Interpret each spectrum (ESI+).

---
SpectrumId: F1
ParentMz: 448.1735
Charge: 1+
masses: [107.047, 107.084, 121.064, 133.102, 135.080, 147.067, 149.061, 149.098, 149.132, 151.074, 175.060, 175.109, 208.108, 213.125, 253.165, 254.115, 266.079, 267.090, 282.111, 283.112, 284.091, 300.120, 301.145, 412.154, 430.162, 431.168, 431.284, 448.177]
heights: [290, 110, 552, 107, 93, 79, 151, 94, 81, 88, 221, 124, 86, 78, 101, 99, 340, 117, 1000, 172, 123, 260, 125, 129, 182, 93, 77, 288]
assignment: [null, "C8H11+", "C8H9O+", null, "C9H11O+", null, null, null, "C11H17+", "C9H11O2+", "C7H11O5+", null, null, "C15H17O+", null, "C16H16NO2+", "C16H12NO3+", null, "C17H16NO3+", null, "C16H14NO4+", "C17H18NO4+", null, "C26H22NO4+ loss of 2 H2O", "C26H24NO5+ loss of H2O", null, null, "precursor"]
ID: Ion formula C26H26NO6+; adduct and structure open. Estimated probability 0.98. Eluted at 7.2 min.

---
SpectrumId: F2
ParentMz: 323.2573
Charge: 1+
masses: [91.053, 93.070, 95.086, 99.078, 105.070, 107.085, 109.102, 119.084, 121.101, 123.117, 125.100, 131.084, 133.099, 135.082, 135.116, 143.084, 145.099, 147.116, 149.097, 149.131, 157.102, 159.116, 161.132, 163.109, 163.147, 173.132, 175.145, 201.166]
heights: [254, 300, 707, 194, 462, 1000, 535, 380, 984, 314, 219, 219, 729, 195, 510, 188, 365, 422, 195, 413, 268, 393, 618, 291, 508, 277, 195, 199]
assignment: [null, "C7H9+", "C7H11+", null, "C8H9+", "C8H11+", null, "C9H11+", "C9H13+", "C9H15+", null, "C10H11+", "C10H13+", null, "C10H15+", "C11H11+", "C11H13+", "C11H15+", null, "C11H17+", null, "C12H15+", "C12H17+", null, "C12H19+", "C13H17+", null, null]
ID: Level 3: related to the [M+H]+ ion of 11-Keto-pregnanediol, CC(O)C1CCC2C3CCC4CC(O)CCC4(C)C3C(=O)CC12C, with -C (-12.0000 Da). (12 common, 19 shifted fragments) That gives C20H34O3 ([M+H]+). The link is tentative. Eluted at 9.4 min.

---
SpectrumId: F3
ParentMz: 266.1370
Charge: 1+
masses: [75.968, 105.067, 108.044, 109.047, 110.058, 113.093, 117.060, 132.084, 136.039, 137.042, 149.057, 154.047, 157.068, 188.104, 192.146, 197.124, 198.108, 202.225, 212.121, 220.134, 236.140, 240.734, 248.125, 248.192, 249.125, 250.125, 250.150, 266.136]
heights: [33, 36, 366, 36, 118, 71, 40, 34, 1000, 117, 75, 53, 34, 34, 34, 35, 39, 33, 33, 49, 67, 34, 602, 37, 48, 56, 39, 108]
assignment: [null, null, "C6H6NO+", null, "C6H8NO+", null, null, null, "C7H6NO2+", null, null, null, null, null, null, null, null, null, null, "C13H18NO2+ loss of CH2O2", null, null, "C14H18NO3+ loss of H2O", null, null, null, null, "precursor"]
ID: Ion formula C14H20NO4+; adduct and structure open. Likely class: Benzene and substituted derivatives. Estimated probability 0.92. Eluted at 6.8 min.

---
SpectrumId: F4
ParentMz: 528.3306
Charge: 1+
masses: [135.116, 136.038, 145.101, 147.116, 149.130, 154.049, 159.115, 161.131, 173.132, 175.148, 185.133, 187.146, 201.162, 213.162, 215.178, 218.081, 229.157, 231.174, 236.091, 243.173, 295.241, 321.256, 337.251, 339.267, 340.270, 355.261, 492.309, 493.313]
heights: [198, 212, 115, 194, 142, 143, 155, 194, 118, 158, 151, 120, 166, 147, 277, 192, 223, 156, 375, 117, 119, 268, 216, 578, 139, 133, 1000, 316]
assignment: ["C10H15+", "C7H6NO2+", "C11H13+", "C11H15+", "C11H17+", "C7H8NO3+", "C12H15+", "C12H17+", "C13H17+", "C13H19+", "C14H17+", "C14H19+", "C15H21+", "C16H21+", "C16H23+", "C12H12NO3+", "C16H21O+", "C16H23O+", "C12H14NO4+", "C17H23O+", "C22H31+", "C24H33+", "C24H33O+", "C24H35O+", null, "C24H35O2+", "C31H42NO4+ loss of 2 H2O", null]
ID: Ion formula C31H46NO6+; adduct and structure open. Likely class: Steroids and steroid derivatives. Estimated probability 0.98. Eluted at 8.9 min.

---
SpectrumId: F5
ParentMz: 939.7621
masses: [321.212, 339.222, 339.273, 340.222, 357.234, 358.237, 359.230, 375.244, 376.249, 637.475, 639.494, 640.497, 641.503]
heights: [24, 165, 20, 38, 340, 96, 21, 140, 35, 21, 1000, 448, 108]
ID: Unassigned. Eluted at 10.4 min.

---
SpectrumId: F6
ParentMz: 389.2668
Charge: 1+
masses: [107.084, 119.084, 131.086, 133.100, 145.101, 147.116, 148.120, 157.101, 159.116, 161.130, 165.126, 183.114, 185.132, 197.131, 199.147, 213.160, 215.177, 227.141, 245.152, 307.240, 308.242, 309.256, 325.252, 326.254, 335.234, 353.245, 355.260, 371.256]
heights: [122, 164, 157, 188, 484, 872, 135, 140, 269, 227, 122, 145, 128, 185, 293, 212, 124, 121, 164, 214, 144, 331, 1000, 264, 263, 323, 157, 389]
assignment: ["C8H11+", "C9H11+", "C10H11+", "C10H13+", "C11H13+", "C11H15+", null, "C12H13+", "C12H15+", "C12H17+", "C11H17O+", null, "C14H17+", "C15H17+", "C15H19+", null, "C16H23+", "C16H19O+", "C16H21O2+", "C23H31+ loss of CH6O4", null, "C23H33+ loss of CH4O4", "C23H33O+ loss of CH2O2 + H2O", null, "C24H31O+ loss of 3 H2O", "C24H33O2+ loss of 2 H2O", null, "C24H35O3+ loss of H2O"]
ID: Ion formula C24H37O4+; adduct and structure open. Likely class: Steroids and steroid derivatives. Estimated probability 1.00. Eluted at 8.0 min.

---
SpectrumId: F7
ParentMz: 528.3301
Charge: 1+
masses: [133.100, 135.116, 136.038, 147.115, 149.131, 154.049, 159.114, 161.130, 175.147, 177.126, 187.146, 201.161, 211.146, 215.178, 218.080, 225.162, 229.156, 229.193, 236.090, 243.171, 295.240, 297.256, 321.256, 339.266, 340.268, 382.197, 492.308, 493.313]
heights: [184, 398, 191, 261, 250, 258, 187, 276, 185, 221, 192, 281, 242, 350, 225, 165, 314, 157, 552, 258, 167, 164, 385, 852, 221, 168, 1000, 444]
assignment: ["C10H13+", "C10H15+", "C7H6NO2+", "C11H15+", "C11H17+", "C7H8NO3+", null, "C12H17+", "C13H19+", "C12H17O+", "C14H19+", "C15H21+", "C16H19+", "C16H23+", "C12H12NO3+", "C17H21+", "C16H21O+", "C17H25+", "C12H14NO4+", "C17H23O+", "C22H31+", "C22H33+", "C24H33+", "C24H35O+", null, "C23H28NO4+", "C31H42NO4+ loss of 2 H2O", null]
ID: Likely formula C31H45NO6 ([M+H]+, ion C31H46NO6+). Likely class: Steroids and steroid derivatives. Estimated probability 0.97. Eluted at 8.3 min.
Candidates for C31H45NO6 [M+H]+, with the chance of each: CC(CCC(=O)Nc1ccc(O)c(C(=O)O)c1)C1CCC2C3CCC4CC(O)CCC4(C)C3CC(O)C12C (in silico) (18%) | CC(CCC(=O)Nc1ccc(O)c(C(=O)O)c1)C1CCC2C3C(O)CC4CC(O)CCC4(C)C3CCC12C (6%) | other (76%)

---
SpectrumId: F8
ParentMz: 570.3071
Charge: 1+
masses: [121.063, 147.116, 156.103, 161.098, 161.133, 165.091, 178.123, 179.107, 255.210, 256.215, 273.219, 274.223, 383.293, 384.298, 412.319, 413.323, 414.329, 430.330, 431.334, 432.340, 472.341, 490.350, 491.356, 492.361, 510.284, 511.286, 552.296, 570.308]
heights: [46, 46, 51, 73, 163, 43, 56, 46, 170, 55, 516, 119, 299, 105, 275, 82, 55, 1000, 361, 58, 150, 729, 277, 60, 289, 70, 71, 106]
assignment: ["C8H9O+", "C11H15+", null, "C8H17OS+", "C12H17+", "C10H13O2+", "C8H20NOS+", "C11H15O2+", "C19H27+", null, "C19H29O+", null, null, null, null, null, null, null, null, null, "C29H46NO4+ loss of H2O4S", "C29H48NO5+ loss of SO3", null, null, "C27H44NO6S+ loss of C2H4O2", null, "C29H46NO7S+ loss of H2O", "precursor"]
ID: Likely formula C29H47NO8S ([M+H]+, ion C29H48NO8S+). Estimated probability 0.95. Eluted at 6.4 min.

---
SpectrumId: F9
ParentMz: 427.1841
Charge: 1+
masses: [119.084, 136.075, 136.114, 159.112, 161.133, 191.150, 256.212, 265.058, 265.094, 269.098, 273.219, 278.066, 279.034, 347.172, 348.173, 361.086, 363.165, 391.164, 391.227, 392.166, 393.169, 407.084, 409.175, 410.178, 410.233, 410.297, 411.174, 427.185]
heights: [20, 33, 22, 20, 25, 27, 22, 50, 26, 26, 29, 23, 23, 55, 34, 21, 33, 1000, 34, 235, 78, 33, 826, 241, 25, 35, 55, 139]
assignment: [null, null, null, null, null, null, null, "C15H9N2O3+", null, null, null, null, null, "C22H23N2O2+ loss of CH4O4", null, null, null, "C23H23N2O4+ loss of 2 H2O", null, null, null, null, "C23H25N2O5+ loss of H2O", null, null, null, null, "precursor"]
ID: Likely formula C23H26N2O6 ([M+H]+, ion C23H27N2O6+). Likely class: Diazanaphthalenes. Estimated probability 0.92. Eluted at 6.3 min.

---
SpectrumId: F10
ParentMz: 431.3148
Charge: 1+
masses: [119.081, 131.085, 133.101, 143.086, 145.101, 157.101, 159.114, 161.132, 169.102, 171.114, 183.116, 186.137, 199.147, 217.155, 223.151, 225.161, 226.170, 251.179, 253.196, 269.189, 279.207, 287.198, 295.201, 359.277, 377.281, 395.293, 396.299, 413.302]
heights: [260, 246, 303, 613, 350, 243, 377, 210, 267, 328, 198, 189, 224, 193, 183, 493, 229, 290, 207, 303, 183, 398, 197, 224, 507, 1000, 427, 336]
assignment: [null, "C10H11+", "C10H13+", "C11H11+", "C11H13+", "C12H13+", null, "C12H17+", "C13H13+", null, "C14H15+", null, "C15H19+", "C15H21O+", null, "C17H21+", null, null, "C19H25+", "C19H25O+", null, "C19H27O2+", null, null, "C27H37O+ loss of 3 H2O", "C27H39O2+ loss of 2 H2O", null, "C27H41O3+ loss of H2O"]
ID: Ion formula C27H43O4+; adduct and structure open. Likely class: Steroids and steroid derivatives. Estimated probability 1.00. Eluted at 8.0 min.

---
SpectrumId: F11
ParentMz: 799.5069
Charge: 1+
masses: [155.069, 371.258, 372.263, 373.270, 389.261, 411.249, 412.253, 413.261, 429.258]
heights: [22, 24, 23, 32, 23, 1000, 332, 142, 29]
assignment: [null, null, null, null, null, null, null, "C24H38NaO4+", null]
ID: Best ion formula, uncertain: C48H72NaO8+. Likely class: Steroids and steroid derivatives. Estimated probability 0.81. Eluted at 8.0 min.

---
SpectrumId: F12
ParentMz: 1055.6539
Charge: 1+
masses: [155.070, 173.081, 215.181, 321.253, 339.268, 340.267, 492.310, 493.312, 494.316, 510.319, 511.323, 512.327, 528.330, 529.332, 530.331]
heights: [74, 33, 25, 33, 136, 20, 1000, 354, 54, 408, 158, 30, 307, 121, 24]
assignment: ["C8H11O3+", null, null, null, "C24H35O+", null, null, null, null, "C31H44NO5+", null, null, null, null, null]
ID: Ion formula C62H91N2O12+; adduct and structure open. Estimated probability 0.92. Eluted at 8.8 min.

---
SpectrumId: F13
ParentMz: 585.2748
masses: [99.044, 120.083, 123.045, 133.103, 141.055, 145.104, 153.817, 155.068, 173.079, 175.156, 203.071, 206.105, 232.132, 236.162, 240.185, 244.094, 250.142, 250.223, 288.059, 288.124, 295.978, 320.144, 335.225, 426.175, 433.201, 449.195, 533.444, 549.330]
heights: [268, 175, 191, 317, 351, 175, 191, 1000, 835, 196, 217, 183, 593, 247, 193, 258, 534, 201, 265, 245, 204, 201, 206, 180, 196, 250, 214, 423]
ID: Unknown. Eluted at 8.2 min.

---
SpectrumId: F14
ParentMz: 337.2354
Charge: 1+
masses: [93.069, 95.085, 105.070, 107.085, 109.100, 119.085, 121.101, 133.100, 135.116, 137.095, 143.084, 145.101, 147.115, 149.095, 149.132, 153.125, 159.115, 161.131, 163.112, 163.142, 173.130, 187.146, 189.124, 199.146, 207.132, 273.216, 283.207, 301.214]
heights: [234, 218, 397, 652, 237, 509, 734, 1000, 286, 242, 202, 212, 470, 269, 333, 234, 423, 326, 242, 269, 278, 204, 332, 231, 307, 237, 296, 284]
assignment: ["C7H9+", "C7H11+", "C8H9+", "C8H11+", "C8H13+", "C9H11+", "C9H13+", "C10H13+", "C10H15+", "C9H13O+", "C11H11+", "C11H13+", "C11H15+", "C10H13O+", "C11H17+", "C10H17O+", "C12H15+", "C12H17+", "C11H15O+", null, null, "C14H19+", null, null, null, null, null, "C20H29O2+ loss of 2 H2O"]
ID: Ion formula C20H33O4+; adduct and structure open. Estimated probability 1.00. Eluted at 9.2 min.

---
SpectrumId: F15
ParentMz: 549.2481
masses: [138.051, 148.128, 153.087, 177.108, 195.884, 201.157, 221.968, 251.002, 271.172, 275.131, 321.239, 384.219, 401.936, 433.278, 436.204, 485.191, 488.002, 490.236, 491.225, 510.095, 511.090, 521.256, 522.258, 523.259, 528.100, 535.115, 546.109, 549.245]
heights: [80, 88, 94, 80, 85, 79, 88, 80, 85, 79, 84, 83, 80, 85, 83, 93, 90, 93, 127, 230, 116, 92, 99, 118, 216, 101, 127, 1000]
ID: No annotation. Eluted at 11.8 min.

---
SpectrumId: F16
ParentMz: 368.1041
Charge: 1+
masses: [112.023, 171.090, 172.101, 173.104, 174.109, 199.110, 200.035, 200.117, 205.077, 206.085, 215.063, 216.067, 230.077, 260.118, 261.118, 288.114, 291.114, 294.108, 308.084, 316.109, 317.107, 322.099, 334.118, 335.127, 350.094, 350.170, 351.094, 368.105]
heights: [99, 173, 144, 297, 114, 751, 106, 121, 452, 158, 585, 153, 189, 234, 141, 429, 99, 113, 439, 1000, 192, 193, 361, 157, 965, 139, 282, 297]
assignment: [null, "C11H11N2+", null, null, null, "C14H15O+", "C11H6NO3+", "C12H14N3+", "C11H13N2S+", null, "C12H11N2S+", null, null, "C17H14N3+", null, null, null, "C18H16NO3+ loss of CH2N2S", "C17H14N3OS+ loss of C2H4O2", null, null, "C18H16N3OS+ loss of CH2O2", "C19H16N3O3+ loss of H2S", null, "C19H16N3O2S+ loss of H2O", null, null, "precursor"]
ID: Formula only (level 4): C19H17N3O3S, [M+H]+. Eluted at 7.2 min.

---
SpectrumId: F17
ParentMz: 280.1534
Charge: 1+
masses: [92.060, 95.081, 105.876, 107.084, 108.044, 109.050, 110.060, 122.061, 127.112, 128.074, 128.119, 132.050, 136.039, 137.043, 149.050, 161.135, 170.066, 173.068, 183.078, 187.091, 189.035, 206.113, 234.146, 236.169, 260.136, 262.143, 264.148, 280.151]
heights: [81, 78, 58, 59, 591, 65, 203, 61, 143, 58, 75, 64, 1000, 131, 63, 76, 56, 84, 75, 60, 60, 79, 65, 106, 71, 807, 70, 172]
assignment: [null, null, null, "C8H11+", "C6H6NO+", null, "C6H8NO+", null, "C8H15O+", null, null, null, "C7H6NO2+", null, null, null, null, null, "C13H11O+ loss of C2H11NO3", null, null, null, "C14H20NO2+ loss of CH2O2", null, null, "C15H20NO3+ loss of H2O", null, "precursor"]
ID: Ion formula C15H22NO4+; adduct and structure open. Likely class: Benzene and substituted derivatives. Estimated probability 0.99. Eluted at 7.6 min.

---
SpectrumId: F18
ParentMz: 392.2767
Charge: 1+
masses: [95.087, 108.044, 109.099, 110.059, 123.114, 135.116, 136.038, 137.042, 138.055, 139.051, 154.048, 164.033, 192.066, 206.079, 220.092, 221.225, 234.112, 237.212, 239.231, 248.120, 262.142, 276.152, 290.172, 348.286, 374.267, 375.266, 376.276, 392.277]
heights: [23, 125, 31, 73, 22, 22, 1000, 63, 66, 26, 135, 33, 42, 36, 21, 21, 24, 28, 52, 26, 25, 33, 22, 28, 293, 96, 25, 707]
assignment: [null, "C6H6NO+", null, "C6H8NO+", null, null, "C7H6NO2+", null, "C7H8NO2+", null, "C7H8NO3+", null, "C10H10NO3+", null, null, null, null, null, null, null, null, null, null, null, "C23H36NO3+ loss of H2O", null, null, "precursor"]
ID: Ion formula C23H38NO4+; adduct and structure open. Estimated probability 1.00. Eluted at 12.3 min.

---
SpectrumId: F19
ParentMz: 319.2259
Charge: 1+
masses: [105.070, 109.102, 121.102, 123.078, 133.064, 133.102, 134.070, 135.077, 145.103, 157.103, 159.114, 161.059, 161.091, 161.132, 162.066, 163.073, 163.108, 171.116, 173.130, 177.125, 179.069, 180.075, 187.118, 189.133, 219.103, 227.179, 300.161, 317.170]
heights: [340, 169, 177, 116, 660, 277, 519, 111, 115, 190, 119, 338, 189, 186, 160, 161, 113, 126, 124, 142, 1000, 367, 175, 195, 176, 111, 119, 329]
assignment: ["C8H9+", "C8H13+", null, null, "C9H9O+", null, null, null, null, null, null, "C10H9O2+", null, "C12H17+", null, "C10H11O2+", null, "C13H15+", "C13H17+", "C12H17O+", "C10H11O3+", null, null, null, null, "C17H23+ loss of C3H8O3", null, null]
ID: Ion formula C20H31O3+; adduct and structure open. Estimated probability 0.91. Eluted at 7.8 min.

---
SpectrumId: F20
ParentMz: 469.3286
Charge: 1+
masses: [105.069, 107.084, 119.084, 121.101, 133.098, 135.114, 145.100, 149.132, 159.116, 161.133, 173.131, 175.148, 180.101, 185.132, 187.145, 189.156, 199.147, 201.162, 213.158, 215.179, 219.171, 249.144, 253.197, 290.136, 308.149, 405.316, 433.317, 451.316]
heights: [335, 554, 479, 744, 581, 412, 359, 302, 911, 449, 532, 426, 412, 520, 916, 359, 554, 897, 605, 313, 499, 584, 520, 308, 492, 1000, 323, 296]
assignment: ["C8H9+", "C8H11+", "C9H11+", "C9H13+", null, null, "C11H13+", "C11H17+", "C12H15+", "C12H17+", "C13H17+", "C13H19+", null, "C14H17+", "C14H19+", null, "C15H19+", "C15H21+", null, "C16H23+", "C15H23O+", null, null, null, null, "C29H41O+ loss of CH2O2 + H2O", null, "C30H43O3+ loss of H2O"]
ID: Ion formula C30H45O4+; adduct and structure open. Estimated probability 0.97. Eluted at 6.6 min.

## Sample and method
Sample origin: Homo sapiens
MS platform: maXis
Study design: MS/MS data were collected from human stool samples in a time course study.
Material: stool
Method: maXis instrument, MS/MS
Project: Human Stool Study from Human Stool
